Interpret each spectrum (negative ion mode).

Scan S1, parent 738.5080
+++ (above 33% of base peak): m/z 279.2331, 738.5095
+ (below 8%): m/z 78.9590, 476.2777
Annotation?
Ion C41H73NO8P-, likely [M-H]- of C41H74NO8P; structure open. Class: Glycerophospholipids. Estimated probability 0.97.
Fragment ions: 279.2331 C18H31O2-; 476.2777 C23H43NO7P-; 738.5095 C41H73NO8P- (precursor)

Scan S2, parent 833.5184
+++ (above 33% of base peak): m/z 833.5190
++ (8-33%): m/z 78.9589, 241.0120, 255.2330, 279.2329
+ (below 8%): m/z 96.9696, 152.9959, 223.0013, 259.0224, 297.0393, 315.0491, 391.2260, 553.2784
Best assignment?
[M-H]- of PI 16:0_18:2, C43H79O13P (rule-based lipid annotation). Chain lengths come from the fragments; sn-positions and double-bond positions are open.
Fragment ions: 78.9589 O3P-; 96.9696 H2O4P-; 152.9959 C3H6O5P-; 223.0013 C6H8O7P-; 241.0120 C6H10O8P-; 255.2330 C16H31O2-; 259.0224 C6H12O9P-; 279.2329 C18H31O2-; 391.2260 C19H36O6P-; 553.2784 C25H46O11P-; 833.5190 C43H78O13P- (precursor)

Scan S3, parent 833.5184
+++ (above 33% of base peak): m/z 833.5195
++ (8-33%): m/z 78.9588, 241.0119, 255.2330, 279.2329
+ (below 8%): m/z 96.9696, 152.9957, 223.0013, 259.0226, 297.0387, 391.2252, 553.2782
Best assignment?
Lipid: PI 16:0_18:2 (C43H79O13P, [M-H]-).
Fragment ions: 78.9588 O3P-; 96.9696 H2O4P-; 152.9957 C3H6O5P-; 223.0013 C6H8O7P-; 241.0119 C6H10O8P-; 255.2330 C16H31O2-; 259.0226 C6H12O9P-; 279.2329 C18H31O2-; 297.0387 C9H14O9P-; 391.2252 C19H36O6P-; 553.2782 C25H46O11P-; 833.5195 C43H78O13P- (precursor)

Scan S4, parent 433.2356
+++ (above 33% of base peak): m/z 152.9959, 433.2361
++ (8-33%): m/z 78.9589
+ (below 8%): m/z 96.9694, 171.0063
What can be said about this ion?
Ion C21H38O7P-, likely [M-H]- of C21H39O7P; structure open. Class: Glycerophospholipids. Estimated probability 1.00.
Fragment ions: 78.9589 O3P-; 152.9959 C3H6O5P-; 433.2361 C21H38O7P- (precursor)

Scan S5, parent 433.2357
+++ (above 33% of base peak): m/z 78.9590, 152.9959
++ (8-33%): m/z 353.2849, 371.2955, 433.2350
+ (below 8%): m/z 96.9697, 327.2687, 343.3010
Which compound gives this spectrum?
Ion C21H38O7P-, likely [M-H]- of C21H39O7P; structure open. Class: Glycerophospholipids. Estimated probability 0.98.
Fragment ions: 78.9590 O3P-; 96.9697 H2O4P-; 152.9959 C3H6O5P-; 433.2350 C21H38O7P- (precursor)

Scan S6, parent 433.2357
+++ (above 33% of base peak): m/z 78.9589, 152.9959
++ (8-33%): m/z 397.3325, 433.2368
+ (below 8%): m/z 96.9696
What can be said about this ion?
Ion C21H38O7P-, likely [M-H]- of C21H39O7P; structure open. Class: Glycerophospholipids. Estimated probability 1.00.
Fragment ions: 78.9589 O3P-; 96.9696 H2O4P-; 152.9959 C3H6O5P-; 433.2368 C21H38O7P- (precursor)

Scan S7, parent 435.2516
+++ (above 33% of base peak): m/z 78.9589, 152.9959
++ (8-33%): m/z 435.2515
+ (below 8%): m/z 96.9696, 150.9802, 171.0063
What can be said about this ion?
C21H41O7P, seen as [M-H]-: LPA 18:1. Belongs to lysophosphatidic acid. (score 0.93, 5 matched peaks).
Fragment ions: 78.9589 O3P-; 96.9696 H2O4P-; 152.9959 C3H6O5P-; 171.0063 C3H8O6P-; 435.2515 C21H40O7P- (precursor)

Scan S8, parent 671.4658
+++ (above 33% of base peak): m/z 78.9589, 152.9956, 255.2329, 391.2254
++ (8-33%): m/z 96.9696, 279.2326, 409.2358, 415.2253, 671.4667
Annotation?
Head-group and chain ions give phosphatidic acid: PA 16:0_18:2, C37H69O8P, [M-H]-. Chain lengths come from the fragments; sn-positions and double-bond positions are open.
Fragment ions: 78.9589 O3P-; 96.9696 H2O4P-; 152.9956 C3H6O5P-; 255.2329 C16H31O2-; 279.2326 C18H31O2-; 391.2254 C19H36O6P-; 409.2358 C19H38O7P-; 415.2253 C21H36O6P-; 671.4667 C37H68O8P- (precursor)

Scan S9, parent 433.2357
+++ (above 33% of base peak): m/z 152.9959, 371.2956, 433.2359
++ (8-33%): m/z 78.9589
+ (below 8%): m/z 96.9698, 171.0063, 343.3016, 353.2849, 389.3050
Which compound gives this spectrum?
Ion C21H38O7P-, likely [M-H]- of C21H39O7P; structure open. Class: Glycerophospholipids. Estimated probability 0.98.
Fragment ions: 78.9589 O3P-; 152.9959 C3H6O5P-; 433.2359 C21H38O7P- (precursor)

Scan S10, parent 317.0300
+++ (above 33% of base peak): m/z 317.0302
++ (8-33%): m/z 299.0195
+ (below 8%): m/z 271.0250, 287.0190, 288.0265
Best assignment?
The ion is C15H9O8-. Class: Anthracenes. Estimated probability 1.00.

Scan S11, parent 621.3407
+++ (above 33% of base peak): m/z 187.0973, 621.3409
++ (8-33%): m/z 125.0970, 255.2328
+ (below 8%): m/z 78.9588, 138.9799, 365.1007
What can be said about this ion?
Ion C30H54O11P-, likely [M-H]- of C30H55O11P; structure open. Class: Glycerophospholipids. Estimated probability 0.99.
Fragment ions: 78.9588 O3P-; 125.0970 C8H13O-; 138.9799 C2H4O5P-; 187.0973 C9H15O4-; 255.2328 C16H31O2-; 365.1007 C14H22O9P-; 621.3409 C30H54O11P- (precursor)

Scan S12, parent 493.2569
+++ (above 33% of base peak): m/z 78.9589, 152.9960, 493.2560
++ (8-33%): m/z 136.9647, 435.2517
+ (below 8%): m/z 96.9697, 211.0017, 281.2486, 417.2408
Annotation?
Ion C23H42O9P-, likely [M-H]- of C23H43O9P; structure open. Class: Glycerophospholipids. Estimated probability 0.99.
Ranked candidates for C23H43O9P [M-H]-: CCCCCCCCC=CCCCCCCCC(=O)OCC(O)COP(=O)(O)OCC(=O)O (in silico): 0.17; not listed: 0.83
Fragment ions: 78.9589 O3P-; 96.9697 H2O4P-; 136.9647 C2H2O5P-; 152.9960 C3H6O5P-; 211.0017 C5H8O7P-; 281.2486 C18H33O2-; 435.2517 C21H40O7P-; 493.2560 C23H42O9P- (precursor)

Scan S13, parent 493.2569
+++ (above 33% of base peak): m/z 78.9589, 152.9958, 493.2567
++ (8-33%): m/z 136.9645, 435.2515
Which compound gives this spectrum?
Ion C23H42O9P-, likely [M-H]- of C23H43O9P; structure open. Class: Glycerophospholipids. Estimated probability 0.99.
Ranked candidates for C23H43O9P [M-H]-: CCCCCCCCC=CCCCCCCCC(=O)OCC(O)COP(=O)(O)OCC(=O)O (in silico): 0.17; not listed: 0.83
Fragment ions: 78.9589 O3P-; 136.9645 C2H2O5P-; 152.9958 C3H6O5P-; 435.2515 C21H40O7P-; 493.2567 C23H42O9P- (precursor)

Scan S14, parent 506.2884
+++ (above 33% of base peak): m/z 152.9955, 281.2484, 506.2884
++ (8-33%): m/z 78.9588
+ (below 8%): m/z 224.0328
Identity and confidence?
Ion C24H45NO8P-, likely [M-H]- of C24H46NO8P; structure open. Class: Glycerophospholipids. Estimated probability 0.99.
Ranked candidates for C24H46NO8P [M-H]-: CCCCCCCCC=CCCCCCCCC(=O)OCC(O)COP(=O)(O)OCCNC=O (in silico): 0.13; CCCCCCCCC=CCCCCCCCC(=O)OCC(C)OP(=O)(O)OCC(N)C(=O)O: 0.06; not listed: 0.81
Fragment ions: 78.9588 O3P-; 152.9955 C3H6O5P-; 224.0328 C6H11NO6P-; 281.2484 C18H33O2-; 506.2884 C24H45NO8P- (precursor)

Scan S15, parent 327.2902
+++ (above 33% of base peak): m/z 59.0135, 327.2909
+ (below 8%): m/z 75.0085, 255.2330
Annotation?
The ion is C20H39O3-. Estimated probability 0.98.
Fragment ions: 59.0135 C2H3O2-; 255.2330 C16H31O2-; 327.2909 C20H39O3- (precursor)

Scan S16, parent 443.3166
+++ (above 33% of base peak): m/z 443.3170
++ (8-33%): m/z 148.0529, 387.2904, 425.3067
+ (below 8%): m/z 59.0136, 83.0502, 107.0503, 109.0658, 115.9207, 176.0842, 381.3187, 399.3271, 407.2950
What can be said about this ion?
Ion C28H43O4-, likely [M-H]- of C28H44O4; structure open. Class: Steroids and steroid derivatives. Estimated probability 0.96.
Ranked candidates for C28H44O4 [M-H]-: 3beta,5alpha,9alpha-trihydroxyergosta-7,22-dien-6-one, CC(C)C(C)C=CC(C)C1CCC2C3=CC(=O)C4(O)CC(O)CCC4(C)C3(O)CCC21C: 0.25; CC(C)C(C)CCC(C(=O)O)C1CCC2C3C(=O)C=C4CC(O)CCC4(C)C3CCC12C (in silico): 0.03; not listed: 0.72
Fragment ions: 59.0136 C2H3O2-; 83.0502 C5H7O-; 107.0503 C7H7O-; 109.0658 C7H9O-; 148.0529 C9H8O2-•; 176.0842 C11H12O2-•; 387.2904 C25H39O3-; 399.3271 C27H43O2-; 407.2950 C28H39O2-; 425.3067 C28H41O3-; 443.3170 C28H43O4- (precursor)

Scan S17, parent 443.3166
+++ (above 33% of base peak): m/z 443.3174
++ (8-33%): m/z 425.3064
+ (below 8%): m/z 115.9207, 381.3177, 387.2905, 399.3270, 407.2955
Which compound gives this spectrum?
Ion C28H43O4-, likely [M-H]- of C28H44O4; structure open. Class: Steroids and steroid derivatives. Estimated probability 0.95.
Ranked candidates for C28H44O4 [M-H]-: 3beta,5alpha,9alpha-trihydroxyergosta-7,22-dien-6-one, CC(C)C(C)C=CC(C)C1CCC2C3=CC(=O)C4(O)CC(O)CCC4(C)C3(O)CCC21C: 0.25; CC(C)C(C)CCC(C(=O)O)C1CCC2C3C(=O)C=C4CC(O)CCC4(C)C3CCC12C (in silico): 0.03; not listed: 0.72
Fragment ions: 387.2905 C25H39O3-; 399.3270 C27H43O2-; 407.2955 C28H39O2-; 425.3064 C28H41O3-; 443.3174 C28H43O4- (precursor)

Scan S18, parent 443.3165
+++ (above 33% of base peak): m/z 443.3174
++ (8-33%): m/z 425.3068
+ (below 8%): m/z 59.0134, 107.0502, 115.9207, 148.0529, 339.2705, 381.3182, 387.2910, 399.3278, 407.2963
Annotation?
Ion C28H43O4-, likely [M-H]- of C28H44O4; structure open. Class: Steroids and steroid derivatives. Estimated probability 0.97.
Ranked candidates for C28H44O4 [M-H]-: 3beta,5alpha,9alpha-trihydroxyergosta-7,22-dien-6-one, CC(C)C(C)C=CC(C)C1CCC2C3=CC(=O)C4(O)CC(O)CCC4(C)C3(O)CCC21C: 0.25; CC(C)C(C)CCC(C(=O)O)C1CCC2C3C(=O)C=C4CC(O)CCC4(C)C3CCC12C (in silico): 0.03; not listed: 0.72
Fragment ions: 59.0134 C2H3O2-; 107.0502 C7H7O-; 148.0529 C9H8O2-•; 387.2910 C25H39O3-; 399.3278 C27H43O2-; 407.2963 C28H39O2-; 425.3068 C28H41O3-; 443.3174 C28H43O4- (precursor)

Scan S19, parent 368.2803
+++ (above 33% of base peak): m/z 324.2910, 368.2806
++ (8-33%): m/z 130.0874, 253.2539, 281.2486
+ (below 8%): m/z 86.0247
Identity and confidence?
Ion C21H38NO4-, likely [M-H]- of C21H39NO4; structure open. Estimated probability 0.79.
Fragment ions: 130.0874 C6H12NO2-; 253.2539 C17H33O-; 281.2486 C18H33O2-; 324.2910 C20H38NO2-; 368.2806 C21H38NO4- (precursor)

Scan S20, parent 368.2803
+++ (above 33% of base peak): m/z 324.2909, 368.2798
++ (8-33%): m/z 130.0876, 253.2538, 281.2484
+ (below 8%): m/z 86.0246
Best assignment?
Ion C21H38NO4-, likely [M-H]- of C21H39NO4; structure open. Estimated probability 0.79.
Fragment ions: 86.0246 C3H4NO2-; 130.0876 C6H12NO2-; 253.2538 C17H33O-; 281.2484 C18H33O2-; 324.2909 C20H38NO2-; 368.2798 C21H38NO4- (precursor)

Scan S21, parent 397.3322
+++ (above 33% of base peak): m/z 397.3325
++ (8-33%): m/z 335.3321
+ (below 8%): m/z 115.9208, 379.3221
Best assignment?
Ion C24H45O4-, likely [M-H]- of C24H46O4; structure open. Class: Fatty Acyls. Estimated probability 0.99.
Fragment ions: 335.3321 C23H43O-; 379.3221 C24H43O3-; 397.3325 C24H45O4- (precursor)

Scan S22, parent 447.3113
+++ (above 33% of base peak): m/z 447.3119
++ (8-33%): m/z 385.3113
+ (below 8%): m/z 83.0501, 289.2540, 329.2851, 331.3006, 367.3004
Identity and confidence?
Ion C27H43O5-, likely [M-H]- of C27H44O5; structure open. Estimated probability 0.99.
Fragment ions: 83.0501 C5H7O-; 289.2540 C20H33O-; 329.2851 C23H37O-; 331.3006 C23H39O-; 367.3004 C26H39O-; 385.3113 C26H41O2-; 447.3119 C27H43O5- (precursor)

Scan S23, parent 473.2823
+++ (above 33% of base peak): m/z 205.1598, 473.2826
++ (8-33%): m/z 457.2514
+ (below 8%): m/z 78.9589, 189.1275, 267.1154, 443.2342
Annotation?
Ion C28H42O4P-, likely [M-H]- of C28H43O4P; structure open. Estimated probability 0.99.
Ranked candidates for C28H43O4P [M-H]-: bis(2,4-ditert-butylphenyl) hydrogen phosphate, CC(C)(C)c1ccc(OP(=O)(O)Oc2ccc(C(C)(C)C)cc2C(C)(C)C)c(C(C)(C)C)c1: 0.44; bis(3,5-ditert-butyl-4-hydroxyphenyl)phosphinic acid, CC(C)(C)c1cc(P(=O)(O)c2cc(C(C)(C)C)c(O)c(C(C)(C)C)c2)cc(C(C)(C)C)c1O: 0.11; bis(3,5-ditert-butylphenyl) hydrogen phosphate, CC(C)(C)c1cc(OP(=O)(O)Oc2cc(C(C)(C)C)cc(C(C)(C)C)c2)cc(C(C)(C)C)c1: 0.04; not listed: 0.41
Fragment ions: 78.9589 O3P-; 205.1598 C14H21O-; 267.1154 C14H20O3P-; 457.2514 C27H38O4P-; 473.2826 C28H42O4P- (precursor)

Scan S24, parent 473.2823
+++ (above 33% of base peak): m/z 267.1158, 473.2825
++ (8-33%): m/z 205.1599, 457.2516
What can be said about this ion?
The ion is C28H42O4P-. Estimated probability 0.98.
Fragment ions: 205.1599 C14H21O-; 267.1158 C14H20O3P-; 457.2516 C27H38O4P-; 473.2825 C28H42O4P- (precursor)

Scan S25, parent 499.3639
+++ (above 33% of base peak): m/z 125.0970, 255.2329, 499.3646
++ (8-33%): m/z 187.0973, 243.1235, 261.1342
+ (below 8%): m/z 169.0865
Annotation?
The ion is C28H51O7-. Class: Glycerolipids. Estimated probability 1.00.
Fragment ions: 125.0970 C8H13O-; 169.0865 C9H13O3-; 187.0973 C9H15O4-; 243.1235 C12H19O5-; 255.2329 C16H31O2-; 261.1342 C12H21O6-; 499.3646 C28H51O7- (precursor)

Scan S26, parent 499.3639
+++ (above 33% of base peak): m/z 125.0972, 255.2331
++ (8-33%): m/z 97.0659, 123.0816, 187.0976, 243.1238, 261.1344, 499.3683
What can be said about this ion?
The ion is C28H51O7-. Class: Glycerolipids. Estimated probability 1.00.
Fragment ions: 97.0659 C6H9O-; 123.0816 C8H11O-; 125.0972 C8H13O-; 187.0976 C9H15O4-; 243.1238 C12H19O5-; 255.2331 C16H31O2-; 261.1344 C12H21O6-; 499.3683 C28H51O7- (precursor)

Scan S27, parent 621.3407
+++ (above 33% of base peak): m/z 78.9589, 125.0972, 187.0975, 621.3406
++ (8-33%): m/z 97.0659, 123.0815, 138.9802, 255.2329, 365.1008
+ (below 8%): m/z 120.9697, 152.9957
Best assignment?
Ion C30H54O11P-, likely [M-H]- of C30H55O11P; structure open. Class: Glycerophospholipids. Estimated probability 0.98.
Fragment ions: 78.9589 O3P-; 97.0659 C6H9O-; 120.9697 C2H2O4P-; 123.0815 C8H11O-; 125.0972 C8H13O-; 138.9802 C2H4O5P-; 152.9957 C3H6O5P-; 187.0975 C9H15O4-; 255.2329 C16H31O2-; 365.1008 C14H22O9P-; 621.3406 C30H54O11P- (precursor)

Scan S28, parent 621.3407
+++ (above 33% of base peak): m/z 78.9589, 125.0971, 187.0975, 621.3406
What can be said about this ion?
Ion C30H54O11P-, likely [M-H]- of C30H55O11P; structure open. Class: Glycerophospholipids. Estimated probability 0.97.
Fragment ions: 78.9589 O3P-; 125.0971 C8H13O-; 187.0975 C9H15O4-; 621.3406 C30H54O11P- (precursor)

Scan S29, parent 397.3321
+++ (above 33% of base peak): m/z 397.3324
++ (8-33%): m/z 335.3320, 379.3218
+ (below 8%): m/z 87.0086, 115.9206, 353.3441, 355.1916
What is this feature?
The ion is C24H45O4-. Class: Fatty Acyls. Estimated probability 1.00.
Fragment ions: 335.3320 C23H43O-; 379.3218 C24H43O3-; 397.3324 C24H45O4- (precursor)
